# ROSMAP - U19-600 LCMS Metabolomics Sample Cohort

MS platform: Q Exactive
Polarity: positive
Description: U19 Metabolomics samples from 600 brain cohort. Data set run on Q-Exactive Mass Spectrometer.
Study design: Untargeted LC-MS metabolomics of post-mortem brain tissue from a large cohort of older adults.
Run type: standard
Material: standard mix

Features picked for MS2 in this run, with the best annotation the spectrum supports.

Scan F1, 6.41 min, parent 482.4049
strong (>30%): 89.0601 133.0858 283.1749 [C12H27O7+]
medium (5-30%): 69.0704 [C5H9+] 71.0860 [C5H11+] 85.1015 [C6H13+] 90.9771 91.8880 177.1121 195.1227 [C8H19O5+] 239.1485 [C10H23O6+] 244.9740 342.0157 414.0202
weak (<5%): 105.8582 112.0792 131.0170 298.3740 333.2297
ID: C25H56NO7+; most likely C25H52O7 as [M+NH4]+. No structure assigned. Class: Organooxygen compounds.
Chance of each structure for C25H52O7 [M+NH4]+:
- CCCCCCCCCCCCCOCCOCCOCCOCCOCCOCCO, p=50%
- not listed, p=50%

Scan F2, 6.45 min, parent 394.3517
strong (>30%): 89.0601 133.0860 195.1224 [C8H19O5+]
medium (5-30%): 57.0706 [C4H9+] 69.0705 [C5H9+] 71.0862 [C5H11+] 85.0651 [C5H9O+] 85.1017 [C6H13+] 91.8882 101.0601 [C5H9O2+] 105.0797 107.0706 [C4H11O3+] 113.0963 [C7H13O+] 119.0206 132.0479 149.0232 151.0963 [C6H15O4+] 177.1121 196.1257 277.1176
weak (<5%): 64.9729 90.8719 115.9353 135.1170 [C10H15+]
ID: C21H48NO5+; most likely C21H44O5 as [M+NH4]+. No structure assigned.
Chance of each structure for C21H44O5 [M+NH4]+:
- 2-[2-[2-(2-tridecoxyethoxy)ethoxy]ethoxy]ethanol, CCCCCCCCCCCCCOCCOCCOCCOCCO, p=30%
- 2-[2-[2-[2-(11-methyldodecoxy)ethoxy]ethoxy]ethoxy]ethanol, CC(C)CCCCCCCCCCOCCOCCOCCOCCO, p=5%
- not listed, p=65%

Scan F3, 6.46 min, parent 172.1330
strong (>30%): 67.0548 [C5H7+] 109.1014 [C8H13+]
medium (5-30%): 81.0704 [C6H9+] 83.0860 [C6H11+] 95.0858 [C7H11+] 100.1124 110.1048 119.0857 [C9H11+] 155.1064 [C9H15O2+]
weak (<5%): 68.0582 137.0960 [C9H13O+] 149.9402
ID: C9H18NO2+; most likely C9H14O2 as [M+NH4]+. No structure assigned.

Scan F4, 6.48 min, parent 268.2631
strong (>30%): 268.2631 [precursor]
medium (5-30%): 55.0550 [C4H7+] 57.0706 [C4H9+] 60.0452 [C2H6NO+] 67.0548 [C5H7+] 69.0705 [C5H9+] 71.0862 [C5H11+] 81.0704 [C6H9+] 83.0860 [C6H11+] 88.0762 [C4H10NO+] 90.9772 95.0858 [C7H11+] 97.1015 [C7H13+] 107.0858 [C8H11+] 109.1013 [C8H13+] 111.1169 [C8H15+] 121.1012 [C9H13+] 135.1169 [C10H15+] 226.2527 [C15H32N+] 228.2324 [C14H30NO+] 233.2263 [C17H29+] 251.2370 [C17H31O+]
weak (<5%): 64.0073 76.0414 80.9484 85.1018 [C6H13+] 90.8796 91.8885 93.0702 [C7H9+] 98.1047 99.0807 [C6H11O+] 99.0974 104.0892 113.0963 [C7H13O+] 114.0915 [C6H12NO+] 137.1765
ID: Composition C17H34NO+; not identified further.

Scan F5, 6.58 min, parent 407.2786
strong (>30%): 89.0601 133.0858 195.1225 [C8H19O5+]
medium (5-30%): 57.0706 [C4H9+] 71.0861 [C5H11+] 107.0705 [C4H11O3+] 149.0232 [C8H5O3+] 151.0963 [C6H15O4+] 177.1119
weak (<5%): 196.1258
ID: Composition C24H39O5+; not identified further. Another ion of the same compound would help confirm this.

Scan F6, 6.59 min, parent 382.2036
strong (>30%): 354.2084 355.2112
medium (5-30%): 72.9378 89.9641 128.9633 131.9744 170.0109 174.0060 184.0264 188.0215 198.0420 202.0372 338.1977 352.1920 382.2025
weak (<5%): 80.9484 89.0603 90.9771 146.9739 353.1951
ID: No confident match or formula.

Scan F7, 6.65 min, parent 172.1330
strong (>30%): 67.0549 [C5H7+] 109.1014 [C8H13+]
medium (5-30%): 81.0704 [C6H9+] 95.0859 [C7H11+] 100.1123 110.1048 119.0856 [C9H11+] 137.0959 [C9H13O+] 149.9402 155.1065 [C9H15O2+]
weak (<5%): 83.0860 [C6H11+] 111.0807 [C7H11O+]
ID: C9H18NO2+; most likely C9H14O2 as [M+NH4]+. No structure assigned.

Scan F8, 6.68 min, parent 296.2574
strong (>30%): 80.9483 256.2629
medium (5-30%): 55.0550 [C4H7+] 57.0706 [C4H9+] 60.0451 67.0548 [C5H7+] 69.0705 [C5H9+] 71.0861 [C5H11+] 81.0704 [C6H9+] 83.0860 [C6H11+] 85.1016 [C6H13+] 90.9770 93.0702 [C7H9+] 95.0858 [C7H11+] 97.1015 [C7H13+] 107.0856 [C8H11+] 109.1014 [C8H13+] 111.1170 [C8H15+] 119.0855 [C9H11+] 121.1013 [C9H13+] 123.1168 [C9H15+] 127.1117 [C8H15O+] 135.1166 [C10H15+] 141.1272 [C9H17O+] 153.1269 [C10H17O+] 254.2841 257.2665 261.2209 [C18H29O+] 279.2311 280.2352 296.2576 [precursor]
weak (<5%): 82.9454 91.8883 99.0807 [C6H11O+] 183.1381 [C11H19O2+] 233.2255
ID: Composition C18H34NO2+; not identified further.

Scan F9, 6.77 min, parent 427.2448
strong (>30%): 315.1200 [C16H20NaO5+] 427.2444 [precursor]
medium (5-30%): 59.0344 59.9642 90.9771 91.8882 167.1041 [C8H16NaO2+] 189.0157 [C8H6NaO4+] 190.8248 301.1420 [C16H22NaO4+] 316.1230 353.8738 360.1464
ID: Composition C24H36NaO5+; not identified further. Another ion of the same compound would help confirm this.

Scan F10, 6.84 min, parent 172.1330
strong (>30%): 67.0549 [C5H7+] 109.1014 [C8H13+]
medium (5-30%): 95.0857 [C7H11+] 100.1124 110.1047 119.0856 [C9H11+] 137.0959 [C9H13O+] 149.9403 155.1064 [C9H15O2+]
weak (<5%): 81.0703 [C6H9+] 91.0546 [C7H7+]
ID: C9H18NO2+; most likely C9H14O2 as [M+NH4]+. No structure assigned.

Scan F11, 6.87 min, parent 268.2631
strong (>30%): 57.0706 [C4H9+] 69.0705 [C5H9+] 71.0862 [C5H11+] 83.0861 [C6H11+] 97.1015 [C7H13+] 226.2528 [C15H32N+] 268.2631 [precursor]
medium (5-30%): 55.0550 [C4H7+] 60.0451 [C2H6NO+] 80.9482 81.0704 [C6H9+] 82.8927 85.1018 [C6H13+] 88.0761 [C4H10NO+] 90.9771 92.0437 95.0860 [C7H11+] 97.0653 [C6H9O+] 109.1014 [C8H13+] 110.0678 111.1171 [C8H15+] 121.1011 [C9H13+] 127.0703 135.1166 [C10H15+] 200.8628 224.7769 228.2312
ID: Composition C17H34NO+; not identified further.

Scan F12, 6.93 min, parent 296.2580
strong (>30%): 57.0706 [C4H9+] 60.0451 [C2H6NO+] 67.0548 [C5H7+] 69.0705 [C5H9+] 71.0861 [C5H11+] 81.0704 [C6H9+] 83.0860 [C6H11+] 95.0859 [C7H11+] 97.1015 [C7H13+] 107.0857 [C8H11+] 109.1013 [C8H13+] 111.1170 [C8H15+] 121.1012 [C9H13+] 135.1167 [C10H15+] 153.1274 [C10H17O+] 256.2630 279.2318 [C18H31O2+]
medium (5-30%): 55.0550 [C4H7+] 79.0548 [C6H7+] 80.9483 85.1016 [C6H13+] 90.9771 93.0702 [C7H9+] 100.0761 [C5H10NO+] 123.0805 [C8H11O+] 123.1169 [C9H15+] 127.1117 [C8H15O+] 141.1273 [C9H17O+] 149.1324 [C11H17+] 183.1376 [C11H19O2+] 254.2836 257.2659 261.2210 [C18H29O+] 261.2571 279.2679 296.2578 [precursor]
ID: Composition C18H34NO2+; not identified further.

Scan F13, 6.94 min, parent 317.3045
strong (>30%): 57.0706 [C4H9+] 59.0499 [C3H7O+] 71.0862 [C5H11+] 85.1017 [C6H13+]
medium (5-30%): 58.0739 69.0706 [C5H9+] 80.9483 91.8874 97.1015 [C7H13+] 111.1169 [C8H15+] 115.0756 [C6H11O2+]
weak (<5%): 83.0860 [C6H11+]
ID: C19H41O3+; most likely C19H40O3 as [M+H]+. No structure assigned.

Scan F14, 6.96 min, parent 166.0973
strong (>30%): 124.0870 [C6H10N3+] 166.0974 [precursor]
medium (5-30%): 59.0612 [C2H7N2+] 83.0608 [C4H7N2+] 84.9603 107.0608 [C6H7N2+] 125.0710 [C6H9N2O+] 125.0905 148.0867 [C8H10N3+] 149.0711 [C8H9N2O+]
ID: C8H12N3O+; most likely C8H11N3O as [M+H]+. No structure assigned.
Chance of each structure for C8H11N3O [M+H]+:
- N-(2,5-dimethylpyrimidin-4-yl)acetamide, CC(=O)Nc1nc(C)ncc1C (in silico), p=9%
- CC(=O)Nc1cnc(C)nc1C (in silico), p=4%
- CC(=O)Nc1nc(C)cnc1C (in silico), p=4%
- not listed, p=83%

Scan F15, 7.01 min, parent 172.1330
strong (>30%): 67.0549 [C5H7+] 109.1014 [C8H13+]
medium (5-30%): 81.0704 [C6H9+] 95.0858 [C7H11+] 100.1124 110.1048 119.0856 [C9H11+] 137.0962 [C9H13O+] 155.1065 [C9H15O2+]
weak (<5%): 83.0861 [C6H11+] 91.0547 [C7H7+] 149.9403 172.1330 [precursor]
ID: C9H18NO2+; most likely C9H14O2 as [M+NH4]+. No structure assigned.

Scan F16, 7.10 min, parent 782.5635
strong (>30%): 184.0731
medium (5-30%): 60.0814 [C3H10N+] 81.0703 [C6H9+] 86.0969 [C5H12N+] 91.8887 95.0858 [C7H11+] 146.9814 [C2H5NaO4P+] 185.0764
ID: Composition C42H82NNaO8P+; not identified further.

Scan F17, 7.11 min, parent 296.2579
strong (>30%): 55.0549 [C4H7+] 57.0706 [C4H9+] 60.0451 [C2H6NO+] 67.0549 [C5H7+] 69.0705 [C5H9+] 71.0862 [C5H11+] 80.9483 81.0704 [C6H9+] 83.0860 [C6H11+] 90.9771 95.0858 [C7H11+] 97.1016 [C7H13+] 109.1014 [C8H13+] 121.1012 [C9H13+] 123.1169 [C9H15+] 127.1118 [C8H15O+] 135.1168 [C10H15+] 254.2839 256.2630 279.2315 [C18H31O2+] 296.2584 [precursor]
medium (5-30%): 79.0547 [C6H7+] 85.1017 [C6H13+] 93.0702 [C7H9+] 107.0857 [C8H11+] 111.1172 [C8H15+] 133.1013 [C10H13+] 141.1273 [C9H17O+] 149.1325 [C11H17+] 153.1273 [C10H17O+] 161.1323 [C12H17+] 177.1636 [C13H21+] 183.1380 [C11H19O2+] 233.2260 [C17H29+] 261.2218 [C18H29O+] 280.2345
ID: Composition C18H34NO2+; not identified further.

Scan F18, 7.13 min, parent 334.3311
strong (>30%): 57.0706 [C4H9+] 59.0499 [C3H7O+] 71.0861 [C5H11+] 85.1016 [C6H13+] 117.0913 [C6H13O2+]
medium (5-30%): 51.9335 69.0704 [C5H9+] 72.0896 74.0239 80.9483 90.9772 97.0653 [C6H9O+] 99.1173 [C7H15+] 101.0602 [C5H9O2+] 113.1325 [C8H17+] 130.0578 135.1015 [C6H15O3+] 175.0631 179.9810 219.0754 238.2425 270.8698
ID: C19H44NO3+; most likely C19H40O3 as [M+NH4]+. No structure assigned.
